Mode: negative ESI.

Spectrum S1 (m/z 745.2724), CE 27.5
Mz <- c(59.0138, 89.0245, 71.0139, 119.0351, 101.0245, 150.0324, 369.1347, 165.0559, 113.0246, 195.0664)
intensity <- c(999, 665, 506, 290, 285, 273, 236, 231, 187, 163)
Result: Likely formula C37H46O16 ([M-H]-, ion C37H45O16-). Estimated probability 0.98.
Peak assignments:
  59.0138 C2H3O2-
  71.0139 C3H3O2-
  89.0245 C3H5O3-
  101.0245 C4H5O3-
  113.0246 C5H5O3-
  119.0351 C4H7O4-
  150.0324 C8H6O3-•
  165.0559 C9H9O3-
  195.0664 C10H11O4-
  369.1347 C21H21O6-

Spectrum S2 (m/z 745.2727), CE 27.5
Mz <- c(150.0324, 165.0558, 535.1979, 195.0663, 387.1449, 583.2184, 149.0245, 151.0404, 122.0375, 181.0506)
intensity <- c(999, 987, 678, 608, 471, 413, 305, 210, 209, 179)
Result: Likely formula C37H46O16 ([M-H]-, ion C37H45O16-). Class: Lignan glycosides. Estimated probability 0.99.
Peak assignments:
  122.0375 C7H6O2-•
  149.0245 C8H5O3-
  150.0324 C8H6O3-•
  151.0404 C8H7O3-
  165.0558 C9H9O3-
  181.0506 C9H9O4-
  195.0663 C10H11O4-
  387.1449 C21H23O7-
  535.1979 C30H31O9-
  583.2184 C31H35O11-

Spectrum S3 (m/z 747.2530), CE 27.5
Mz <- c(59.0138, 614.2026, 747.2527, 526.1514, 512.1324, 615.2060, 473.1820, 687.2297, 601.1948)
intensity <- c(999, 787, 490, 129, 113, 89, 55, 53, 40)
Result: Unassigned.

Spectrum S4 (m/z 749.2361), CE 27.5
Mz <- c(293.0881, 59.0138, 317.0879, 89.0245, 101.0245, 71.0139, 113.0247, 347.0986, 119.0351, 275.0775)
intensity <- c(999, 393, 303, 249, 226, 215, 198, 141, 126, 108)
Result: Precursor ion composition C28H45O23-; no structure assigned.
Peak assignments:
  59.0138 C2H3O2-
  71.0139 C3H3O2-
  89.0245 C3H5O3-
  101.0245 C4H5O3-
  113.0247 C5H5O3-
  119.0351 C4H7O4-
  275.0775 C11H15O8-
  293.0881 C11H17O9-
  317.0879 C13H17O9-
  347.0986 C14H19O10-

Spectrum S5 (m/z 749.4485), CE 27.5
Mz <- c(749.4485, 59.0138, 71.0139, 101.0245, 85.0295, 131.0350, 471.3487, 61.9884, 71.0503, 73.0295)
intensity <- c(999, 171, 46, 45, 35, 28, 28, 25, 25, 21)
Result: The ion is C41H65O12-. Estimated probability 1.00.
Peak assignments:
  59.0138 C2H3O2-
  71.0139 C3H3O2-
  71.0503 C4H7O-
  73.0295 C3H5O2-
  85.0295 C4H5O2-
  101.0245 C4H5O3-
  131.0350 C5H7O4-
  471.3487 C30H47O4-
  749.4485 precursor

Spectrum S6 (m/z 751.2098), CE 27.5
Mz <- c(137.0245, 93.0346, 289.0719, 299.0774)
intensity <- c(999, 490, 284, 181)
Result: Likely formula C34H40O19 ([M-H]-, ion C34H39O19-). Estimated probability 0.93.
Peak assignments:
  93.0346 C6H5O-
  137.0245 C7H5O3-
  289.0719 C15H13O6-
  299.0774 C13H15O8-

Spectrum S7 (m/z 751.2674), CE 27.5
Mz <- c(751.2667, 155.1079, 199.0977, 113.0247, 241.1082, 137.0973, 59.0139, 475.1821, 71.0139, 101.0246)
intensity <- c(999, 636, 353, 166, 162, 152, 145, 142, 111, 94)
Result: Best ion formula, uncertain: C32H47O20-. Estimated probability 0.61.
Peak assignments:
  59.0139 C2H3O2-
  71.0139 C3H3O2-
  101.0246 C4H5O3-
  113.0247 C5H5O3-
  137.0973 C9H13O-
  155.1079 C9H15O2-
  199.0977 C10H15O4-
  241.1082 C12H17O5-
  475.1821 C21H31O12-
  751.2667 precursor

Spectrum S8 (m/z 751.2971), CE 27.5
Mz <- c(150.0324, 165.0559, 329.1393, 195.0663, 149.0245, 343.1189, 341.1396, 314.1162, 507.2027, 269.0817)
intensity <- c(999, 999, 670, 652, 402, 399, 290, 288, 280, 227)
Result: Likely formula C40H48O14 ([M-H]-, ion C40H47O14-). Estimated probability 0.98.
Ranked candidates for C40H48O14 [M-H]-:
  COc1cc(C(O)C(CO)Oc2ccc(C(O)C(CO)Oc3ccc(C4Oc5c(OC)cc(CCCO)cc5C4CO)cc3OC)cc2OC)ccc1O (in silico): 19%
  something else: 81%
Peak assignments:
  149.0245 C8H5O3-
  150.0324 C8H6O3-•
  165.0559 C9H9O3-
  195.0663 C10H11O4-
  269.0817 C16H13O4-
  314.1162 C18H18O5-•
  329.1393 C19H21O5-
  341.1396 C20H21O5-
  343.1189 C19H19O6-
  507.2027 C29H31O8-

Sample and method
Study organism: Clematis chinensis
Acquired on: Q Exactive
Study: Reference metabolome of Clematis chinensis, several tissues, redundant spectra removed
